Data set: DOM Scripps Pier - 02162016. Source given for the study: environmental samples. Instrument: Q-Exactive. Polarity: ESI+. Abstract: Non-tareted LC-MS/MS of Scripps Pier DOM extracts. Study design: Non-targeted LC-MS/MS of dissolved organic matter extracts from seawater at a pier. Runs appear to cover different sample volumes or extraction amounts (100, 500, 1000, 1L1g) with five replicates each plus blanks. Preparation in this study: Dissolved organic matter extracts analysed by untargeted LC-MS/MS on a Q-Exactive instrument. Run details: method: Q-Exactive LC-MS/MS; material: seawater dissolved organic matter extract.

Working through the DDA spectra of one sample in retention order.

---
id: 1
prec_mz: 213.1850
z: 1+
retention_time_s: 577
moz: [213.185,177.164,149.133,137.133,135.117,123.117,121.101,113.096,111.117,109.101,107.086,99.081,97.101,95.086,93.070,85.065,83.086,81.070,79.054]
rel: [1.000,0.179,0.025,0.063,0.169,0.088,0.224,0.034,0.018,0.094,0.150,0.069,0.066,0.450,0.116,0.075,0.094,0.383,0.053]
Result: Likely formula C13H24O2 ([M+H]+, ion C13H25O2+).

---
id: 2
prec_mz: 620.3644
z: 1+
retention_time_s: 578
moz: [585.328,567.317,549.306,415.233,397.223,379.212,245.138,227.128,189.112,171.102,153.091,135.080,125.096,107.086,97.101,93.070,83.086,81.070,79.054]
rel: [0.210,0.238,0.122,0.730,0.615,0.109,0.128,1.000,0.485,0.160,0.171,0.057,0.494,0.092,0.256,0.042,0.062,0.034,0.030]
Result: Best ion formula, uncertain: C30H54NO12+.

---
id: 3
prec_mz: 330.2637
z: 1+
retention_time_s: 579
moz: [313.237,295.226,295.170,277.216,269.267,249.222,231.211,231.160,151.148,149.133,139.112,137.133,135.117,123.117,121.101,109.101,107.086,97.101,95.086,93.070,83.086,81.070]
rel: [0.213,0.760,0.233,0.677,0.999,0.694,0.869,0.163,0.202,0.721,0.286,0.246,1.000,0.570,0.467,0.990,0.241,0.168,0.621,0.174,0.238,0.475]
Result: Likely formula C18H32O4 ([M+NH4]+, ion C18H36NO4+).

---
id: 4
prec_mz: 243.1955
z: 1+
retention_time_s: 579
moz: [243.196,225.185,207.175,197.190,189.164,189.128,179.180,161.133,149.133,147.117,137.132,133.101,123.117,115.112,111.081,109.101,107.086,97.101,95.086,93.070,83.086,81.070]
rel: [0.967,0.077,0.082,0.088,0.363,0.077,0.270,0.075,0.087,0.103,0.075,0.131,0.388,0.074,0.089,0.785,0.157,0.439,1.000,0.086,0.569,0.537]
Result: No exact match. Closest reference: Brassylic acid, O=C(O)CCCCCCCCCCCC(=O)O ([M+H-H2O]+ 227.1642), shifted by +16.0313 (+CH4). That gives C14H27O3+. The scaffold is a hypothesis.

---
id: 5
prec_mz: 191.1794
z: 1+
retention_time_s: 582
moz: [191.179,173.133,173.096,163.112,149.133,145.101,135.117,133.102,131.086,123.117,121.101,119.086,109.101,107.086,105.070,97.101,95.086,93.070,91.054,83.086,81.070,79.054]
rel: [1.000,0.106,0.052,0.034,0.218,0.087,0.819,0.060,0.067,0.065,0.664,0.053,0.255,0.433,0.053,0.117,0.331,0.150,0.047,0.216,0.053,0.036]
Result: The ion is C14H23+.

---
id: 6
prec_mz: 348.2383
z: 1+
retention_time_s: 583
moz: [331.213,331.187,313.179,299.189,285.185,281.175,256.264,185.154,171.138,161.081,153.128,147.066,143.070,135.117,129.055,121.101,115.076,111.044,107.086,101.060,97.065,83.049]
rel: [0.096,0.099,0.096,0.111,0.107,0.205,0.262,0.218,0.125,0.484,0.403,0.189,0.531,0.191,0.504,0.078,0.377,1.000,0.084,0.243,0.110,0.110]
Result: The ion is C17H34NO6+.

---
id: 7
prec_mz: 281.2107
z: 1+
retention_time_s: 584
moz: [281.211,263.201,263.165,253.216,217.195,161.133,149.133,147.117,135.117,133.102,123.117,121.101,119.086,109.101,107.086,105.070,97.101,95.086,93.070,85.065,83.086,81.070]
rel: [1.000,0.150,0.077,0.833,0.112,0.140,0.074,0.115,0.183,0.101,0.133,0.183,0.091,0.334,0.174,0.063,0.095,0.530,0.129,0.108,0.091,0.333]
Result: The ion is C17H29O3+.

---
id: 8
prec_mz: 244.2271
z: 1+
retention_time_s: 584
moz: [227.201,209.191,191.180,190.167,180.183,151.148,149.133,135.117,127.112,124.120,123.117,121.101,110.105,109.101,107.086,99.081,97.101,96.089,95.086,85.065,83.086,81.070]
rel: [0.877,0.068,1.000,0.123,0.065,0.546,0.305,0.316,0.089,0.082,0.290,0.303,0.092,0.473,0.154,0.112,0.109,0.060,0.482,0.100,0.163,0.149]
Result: The ion is C14H30NO2+.

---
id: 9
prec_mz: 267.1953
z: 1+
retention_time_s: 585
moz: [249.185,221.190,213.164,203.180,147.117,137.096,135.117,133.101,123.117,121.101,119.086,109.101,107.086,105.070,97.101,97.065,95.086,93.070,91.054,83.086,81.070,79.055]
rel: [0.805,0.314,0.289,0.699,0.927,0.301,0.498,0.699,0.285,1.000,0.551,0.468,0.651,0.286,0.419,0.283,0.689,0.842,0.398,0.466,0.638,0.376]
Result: The ion is C16H27O3+.

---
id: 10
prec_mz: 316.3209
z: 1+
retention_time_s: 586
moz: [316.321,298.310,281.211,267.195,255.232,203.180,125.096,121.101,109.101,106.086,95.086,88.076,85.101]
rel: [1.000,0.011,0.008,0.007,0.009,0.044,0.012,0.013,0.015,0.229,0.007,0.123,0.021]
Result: The ion is C19H42NO2+.

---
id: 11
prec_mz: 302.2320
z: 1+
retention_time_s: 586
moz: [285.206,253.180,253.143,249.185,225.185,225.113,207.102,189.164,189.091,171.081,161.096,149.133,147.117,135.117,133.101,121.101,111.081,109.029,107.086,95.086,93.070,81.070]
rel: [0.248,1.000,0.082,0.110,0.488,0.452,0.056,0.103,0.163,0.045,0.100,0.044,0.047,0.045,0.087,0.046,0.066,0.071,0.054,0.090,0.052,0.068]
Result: Likely formula C16H28O4 ([M+NH4]+, ion C16H32NO4+).

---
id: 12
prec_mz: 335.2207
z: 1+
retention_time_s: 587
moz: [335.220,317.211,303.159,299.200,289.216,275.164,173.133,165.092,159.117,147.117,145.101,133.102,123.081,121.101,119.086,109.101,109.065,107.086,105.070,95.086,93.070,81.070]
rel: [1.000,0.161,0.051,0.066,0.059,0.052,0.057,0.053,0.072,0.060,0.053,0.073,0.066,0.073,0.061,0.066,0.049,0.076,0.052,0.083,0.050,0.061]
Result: No annotation.

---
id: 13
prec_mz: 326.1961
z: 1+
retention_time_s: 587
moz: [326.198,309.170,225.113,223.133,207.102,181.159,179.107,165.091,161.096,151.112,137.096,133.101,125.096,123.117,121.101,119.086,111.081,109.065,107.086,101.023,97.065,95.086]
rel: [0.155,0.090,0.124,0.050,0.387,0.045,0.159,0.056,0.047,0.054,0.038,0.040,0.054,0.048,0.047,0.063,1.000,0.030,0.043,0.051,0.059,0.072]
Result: Best ion formula, uncertain: C17H28NO5+.

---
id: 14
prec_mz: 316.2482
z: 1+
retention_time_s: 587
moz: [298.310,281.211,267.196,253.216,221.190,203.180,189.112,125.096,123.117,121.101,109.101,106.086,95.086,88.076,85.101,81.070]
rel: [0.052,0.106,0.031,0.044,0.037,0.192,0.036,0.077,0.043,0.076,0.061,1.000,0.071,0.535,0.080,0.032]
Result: The ion is C17H34NO4+.

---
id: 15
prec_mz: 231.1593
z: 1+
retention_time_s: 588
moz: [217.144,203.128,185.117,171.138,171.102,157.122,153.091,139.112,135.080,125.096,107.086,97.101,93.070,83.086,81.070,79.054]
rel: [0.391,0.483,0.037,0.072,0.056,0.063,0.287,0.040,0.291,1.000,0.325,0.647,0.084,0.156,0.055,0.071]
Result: The ion is C12H23O4+.

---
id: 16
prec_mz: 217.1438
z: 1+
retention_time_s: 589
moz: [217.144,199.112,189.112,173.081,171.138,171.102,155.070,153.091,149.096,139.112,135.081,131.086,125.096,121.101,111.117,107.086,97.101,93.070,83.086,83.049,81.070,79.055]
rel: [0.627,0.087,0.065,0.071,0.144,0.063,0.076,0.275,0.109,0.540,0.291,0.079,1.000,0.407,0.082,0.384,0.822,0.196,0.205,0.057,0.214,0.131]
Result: The ion is C11H21O4+. May be an in-source fragment.

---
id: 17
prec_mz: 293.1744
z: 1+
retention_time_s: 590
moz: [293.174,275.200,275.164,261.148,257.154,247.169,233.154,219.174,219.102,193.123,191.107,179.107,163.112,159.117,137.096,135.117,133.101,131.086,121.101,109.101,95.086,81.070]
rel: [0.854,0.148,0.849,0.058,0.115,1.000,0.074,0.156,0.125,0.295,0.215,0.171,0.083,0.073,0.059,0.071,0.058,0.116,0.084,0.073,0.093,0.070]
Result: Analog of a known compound (CC(C(=O)O)=C1CCC2(C)CCC(=O)C(C)C2C1=O); mass difference +28.0313, +C2H4. Likely C17H24O4, observed as [M+H]+. The formula is firmer than the structure.

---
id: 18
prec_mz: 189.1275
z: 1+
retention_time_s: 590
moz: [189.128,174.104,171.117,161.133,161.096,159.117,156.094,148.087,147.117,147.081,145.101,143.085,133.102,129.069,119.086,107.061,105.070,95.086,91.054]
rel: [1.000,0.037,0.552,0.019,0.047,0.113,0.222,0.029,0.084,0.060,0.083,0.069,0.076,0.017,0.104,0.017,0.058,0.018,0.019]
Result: The ion is C13H17O+.

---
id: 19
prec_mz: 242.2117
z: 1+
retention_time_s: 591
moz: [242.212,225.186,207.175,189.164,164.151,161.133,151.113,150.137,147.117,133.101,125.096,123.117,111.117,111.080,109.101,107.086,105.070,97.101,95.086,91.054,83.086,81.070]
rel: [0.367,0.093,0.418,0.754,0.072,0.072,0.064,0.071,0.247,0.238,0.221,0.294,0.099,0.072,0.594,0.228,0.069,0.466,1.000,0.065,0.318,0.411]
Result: The ion is C14H28NO2+.

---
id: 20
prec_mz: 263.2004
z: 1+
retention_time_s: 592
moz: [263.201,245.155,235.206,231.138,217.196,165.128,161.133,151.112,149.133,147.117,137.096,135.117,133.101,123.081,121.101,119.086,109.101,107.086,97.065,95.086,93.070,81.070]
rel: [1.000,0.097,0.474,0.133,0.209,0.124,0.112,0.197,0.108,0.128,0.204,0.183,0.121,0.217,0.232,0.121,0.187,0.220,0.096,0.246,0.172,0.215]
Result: The ion is C17H27O2+.

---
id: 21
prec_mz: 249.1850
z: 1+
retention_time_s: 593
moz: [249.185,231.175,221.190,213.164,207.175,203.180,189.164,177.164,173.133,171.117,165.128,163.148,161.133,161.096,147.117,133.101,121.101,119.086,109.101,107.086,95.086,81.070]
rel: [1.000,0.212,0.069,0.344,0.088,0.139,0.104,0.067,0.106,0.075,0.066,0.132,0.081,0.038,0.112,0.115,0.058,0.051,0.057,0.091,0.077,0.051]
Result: The ion is C16H25O2+.

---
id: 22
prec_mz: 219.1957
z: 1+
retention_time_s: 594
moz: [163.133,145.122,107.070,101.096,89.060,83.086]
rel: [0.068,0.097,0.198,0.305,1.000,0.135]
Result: The ion is C12H27O3+. Likely class: Organooxygen compounds.

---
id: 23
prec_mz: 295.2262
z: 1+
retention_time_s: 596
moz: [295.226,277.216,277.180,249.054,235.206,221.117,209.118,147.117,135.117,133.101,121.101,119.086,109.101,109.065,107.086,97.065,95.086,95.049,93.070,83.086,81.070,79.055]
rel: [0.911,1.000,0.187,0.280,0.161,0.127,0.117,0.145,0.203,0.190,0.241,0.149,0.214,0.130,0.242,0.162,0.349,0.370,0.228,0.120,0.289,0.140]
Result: The ion is C18H31O3+.

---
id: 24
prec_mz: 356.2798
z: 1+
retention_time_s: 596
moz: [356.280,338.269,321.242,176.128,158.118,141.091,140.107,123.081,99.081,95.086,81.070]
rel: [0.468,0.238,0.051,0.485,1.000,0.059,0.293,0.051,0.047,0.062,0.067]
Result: The ion is C20H38NO4+.

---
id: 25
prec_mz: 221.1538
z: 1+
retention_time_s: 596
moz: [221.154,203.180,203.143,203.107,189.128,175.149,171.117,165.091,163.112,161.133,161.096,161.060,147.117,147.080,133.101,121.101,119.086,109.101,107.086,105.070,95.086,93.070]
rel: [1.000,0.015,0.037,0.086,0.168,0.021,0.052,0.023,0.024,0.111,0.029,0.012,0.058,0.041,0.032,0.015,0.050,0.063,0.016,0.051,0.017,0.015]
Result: The ion is C14H21O2+.
